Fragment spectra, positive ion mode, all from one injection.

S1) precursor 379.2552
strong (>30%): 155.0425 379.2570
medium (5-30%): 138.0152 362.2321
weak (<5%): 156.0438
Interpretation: Likely formula C19H36N2O4 ([M+Na]+, ion C19H36N2NaO4+). Class: Carboxylic acids and derivatives. tR 634 s.
Fragment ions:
- 379.2570 C19H36N2NaO4+ (precursor)
- 138.0152 C4H5NNaO3+
Structure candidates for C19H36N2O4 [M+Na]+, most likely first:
- 4-amino-4-oxo-2-(pentadecanoylamino)butanoic acid, CCCCCCCCCCCCCCC(=O)NC(CC(N)=O)C(=O)O (in silico): 0.09
- other: 0.91

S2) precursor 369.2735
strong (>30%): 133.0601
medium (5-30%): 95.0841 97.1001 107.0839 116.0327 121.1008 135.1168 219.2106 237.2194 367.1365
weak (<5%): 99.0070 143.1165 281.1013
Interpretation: Likely formula C20H36N2O4 ([M+H]+, ion C20H37N2O4+). Class: Carboxylic acids and derivatives. tR 630 s.
Fragment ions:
- 237.2194 C16H29O+
- 219.2106 C16H27+
- 143.1165 C7H15N2O+
- 135.1168 C10H15+
- 133.0601 C4H9N2O3+
- 121.1008 C9H13+
- 116.0327 C4H6NO3+
- 107.0839 C8H11+
- 99.0070 C4H3O3+
- 97.1001 C7H13+
- 95.0841 C7H11+

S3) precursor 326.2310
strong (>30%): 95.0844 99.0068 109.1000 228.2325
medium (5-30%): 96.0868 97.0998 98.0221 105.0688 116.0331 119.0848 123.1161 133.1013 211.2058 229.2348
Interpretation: Likely formula C18H31NO4 ([M+H]+, ion C18H32NO4+). tR 603 s.
Fragment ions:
- 228.2325 C14H30NO+ (loss of C4H2O3)
- 211.2058 C14H27O+
- 133.1013 C10H13+
- 123.1161 C9H15+
- 119.0848 C9H11+
- 116.0331 C4H6NO3+
- 109.1000 C8H13+
- 105.0688 C8H9+
- 99.0068 C4H3O3+
- 98.0221 C4H4NO2+
- 97.0998 C7H13+
- 95.0844 C7H11+
Structure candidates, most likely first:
- CCCCCCCCCCCCCC(=O)NC(=O)C=CC(=O)O as [M+H]+ (in silico): 0.08
- N-Myristoyl Aspartic acid, CCCCCCCCCCCCCC(=O)NC(CC(=O)O)C(=O)O as [M+H-H2O]+: 0.03
- other: 0.89

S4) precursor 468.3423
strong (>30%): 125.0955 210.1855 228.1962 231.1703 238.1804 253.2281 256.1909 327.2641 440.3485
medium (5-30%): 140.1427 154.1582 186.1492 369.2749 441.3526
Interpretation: Neutral formula C25H45N3O5 ([M+H]+); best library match Xefoampeptide D, SMILES CCCCC1CC(=O)NC(CC(C)C)C(=O)NC(CC(C)C)C(=O)NC(C(C)(C)C)C(=O)O1. Regioisomers cannot be ruled out by MS2. Belongs to Organic acids and derivatives / Peptidomimetics. tR 612 s.
Fragment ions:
- 440.3485 C24H46N3O4+ (loss of CO)
- 253.2281 C15H29N2O+
- 238.1804 C14H24NO2+
- 228.1962 C13H26NO2+
- 210.1855 C13H24NO+
- 186.1492 C10H20NO2+
- 154.1582 C10H20N+
- 140.1427 C9H18N+
- 125.0955 C8H13O+

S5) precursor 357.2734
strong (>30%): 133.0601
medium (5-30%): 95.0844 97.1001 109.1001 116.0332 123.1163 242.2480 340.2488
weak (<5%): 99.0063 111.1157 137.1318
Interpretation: Likely formula C19H36N2O4 ([M+H]+, ion C19H37N2O4+). Class: Carboxylic acids and derivatives. tR 633 s.
Fragment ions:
- 340.2488 C19H34NO4+ (loss of NH3)
- 242.2480 C15H32NO+
- 137.1318 C10H17+
- 133.0601 C4H9N2O3+
- 123.1163 C9H15+
- 116.0332 C4H6NO3+
- 111.1157 C8H15+
- 109.1001 C8H13+
- 99.0063 C4H3O3+
- 97.1001 C7H13+
- 95.0844 C7H11+

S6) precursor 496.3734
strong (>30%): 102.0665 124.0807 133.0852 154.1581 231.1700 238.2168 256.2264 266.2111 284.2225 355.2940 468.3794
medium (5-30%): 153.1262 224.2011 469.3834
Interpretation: Formula C27H49N3O5, ion [M+H]+. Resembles Xefoampeptide B (C(C)(C)C1NC(=O)C(CC(C)C)NC(=O)C(CC(C)C)NC(=O)CC(CCCCCCC)OC1=O) but not peak for peak; possibly an isomer. Belongs to Peptidomimetics. tR 667 s.
Fragment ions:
- 468.3794 C26H50N3O4+ (loss of CO)
- 284.2225 C16H30NO3+
- 266.2111 C16H28NO2+
- 256.2264 C15H30NO2+
- 238.2168 C15H28NO+
- 154.1581 C10H20N+
- 153.1262 C10H17O+

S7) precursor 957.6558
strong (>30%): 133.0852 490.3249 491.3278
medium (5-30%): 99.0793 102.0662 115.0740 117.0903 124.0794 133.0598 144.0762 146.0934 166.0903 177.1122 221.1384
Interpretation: Likely formula C25H45N3O5 ([2M+Na]+, ion C50H90N6NaO10+). Class: Peptidomimetics. This ion alone may not settle the call. tR 630 s.
Fragment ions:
- 117.0903 C6H13O2+
- 115.0740 C6H11O2+
- 102.0662 C3H8N3O+
- 99.0793 C6H11O+

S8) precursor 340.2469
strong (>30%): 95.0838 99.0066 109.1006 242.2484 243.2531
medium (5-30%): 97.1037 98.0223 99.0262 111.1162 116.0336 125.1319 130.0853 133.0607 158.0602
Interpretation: Ion formula C19H34NO4+; adduct and structure open. tR 634 s.
Fragment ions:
- 242.2484 C15H32NO+ (loss of C4H2O3)
- 158.0602 C10H8NO+
- 130.0853 C6H12NO2+
- 125.1319 C9H17+
- 116.0336 C4H6NO3+
- 111.1162 C8H15+
- 109.1006 C8H13+
- 99.0066 C4H3O3+
- 98.0223 C4H4NO2+
- 95.0838 C7H11+

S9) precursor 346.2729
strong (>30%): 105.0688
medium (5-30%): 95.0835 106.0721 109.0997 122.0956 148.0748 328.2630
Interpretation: Likely formula C22H35NO2 ([M+H]+, ion C22H36NO2+). Class: Fatty Acyls. tR 666 s.
Fragment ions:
- 328.2630 C22H34NO+ (loss of H2O)
- 148.0748 C9H10NO+
- 122.0956 C8H12N+
- 109.0997 C8H13+
- 105.0688 C8H9+
- 95.0835 C7H11+

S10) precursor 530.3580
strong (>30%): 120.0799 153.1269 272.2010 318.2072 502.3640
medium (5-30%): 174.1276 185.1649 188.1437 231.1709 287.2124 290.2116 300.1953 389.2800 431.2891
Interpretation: Likely formula C30H47N3O5 ([M+H]+, ion C30H48N3O5+). Class: Peptidomimetics. tR 669 s.
Fragment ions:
- 502.3640 C29H48N3O4+ (loss of CO)
- 431.2891 C25H39N2O4+ (loss of C5H9NO)
- 318.2072 C19H28NO3+
- 300.1953 C19H26NO2+
- 290.2116 C18H28NO2+
- 287.2124 C18H27N2O+
- 272.2010 C18H26NO+
- 188.1437 C13H18N+
- 185.1649 C10H21N2O+
- 174.1276 C12H16N+
- 153.1269 C10H17O+
- 120.0799 C8H10N+

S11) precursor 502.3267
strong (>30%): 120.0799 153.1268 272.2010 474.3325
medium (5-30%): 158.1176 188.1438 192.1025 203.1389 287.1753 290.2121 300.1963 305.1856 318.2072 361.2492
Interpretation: Likely formula C28H43N3O5 ([M+H]+, ion C28H44N3O5+). tR 623 s.
Fragment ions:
- 474.3325 C27H44N3O4+ (loss of CO)
- 318.2072 C19H28NO3+
- 305.1856 C17H25N2O3+
- 300.1963 C19H26NO2+
- 290.2121 C18H28NO2+
- 287.1753 C17H23N2O2+
- 272.2010 C18H26NO+
- 203.1389 C9H19N2O3+
- 192.1025 C11H14NO2+
- 188.1438 C13H18N+
- 158.1176 C8H16NO2+
- 153.1268 C10H17O+
- 120.0799 C8H10N+

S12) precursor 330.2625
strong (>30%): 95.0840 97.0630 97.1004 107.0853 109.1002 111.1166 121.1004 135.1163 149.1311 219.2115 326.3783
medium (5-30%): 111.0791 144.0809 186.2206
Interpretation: Likely formula C18H35NO4 ([M+H]+, ion C18H36NO4+). Class: Carboxylic acids and derivatives. tR 655 s.
Fragment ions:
- 219.2115 C16H27+
- 186.2206 C12H28N+
- 149.1311 C11H17+
- 135.1163 C10H15+
- 121.1004 C9H13+
- 111.1166 C8H15+
- 111.0791 C7H11O+
- 109.1002 C8H13+
- 107.0853 C8H11+
- 97.1004 C7H13+
- 97.0630 C6H9O+
- 95.0840 C7H11+
Structure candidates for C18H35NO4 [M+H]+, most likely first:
- 3-hydroxyhexadecanoyl glycine, CCCCCCCCCCCCCC(O)CC(=O)NCC(=O)O: 0.30
- O=C(O)CNC(=O)CCCCCCCCCCCCCCCO (in silico): 0.03
- other: 0.67

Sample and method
Source: Photorhabdus or Xenorhabdus
Mass spectrometer: impact
Study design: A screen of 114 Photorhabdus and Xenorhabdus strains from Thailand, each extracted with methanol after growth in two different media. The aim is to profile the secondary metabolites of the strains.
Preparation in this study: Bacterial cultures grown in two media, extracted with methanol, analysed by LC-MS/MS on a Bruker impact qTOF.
Run details: method: Bruker impact qTOF LC-MS/MS; extract: methanol; material: bacterial culture extract
Project: PhotoXeno Thai screen
Tags: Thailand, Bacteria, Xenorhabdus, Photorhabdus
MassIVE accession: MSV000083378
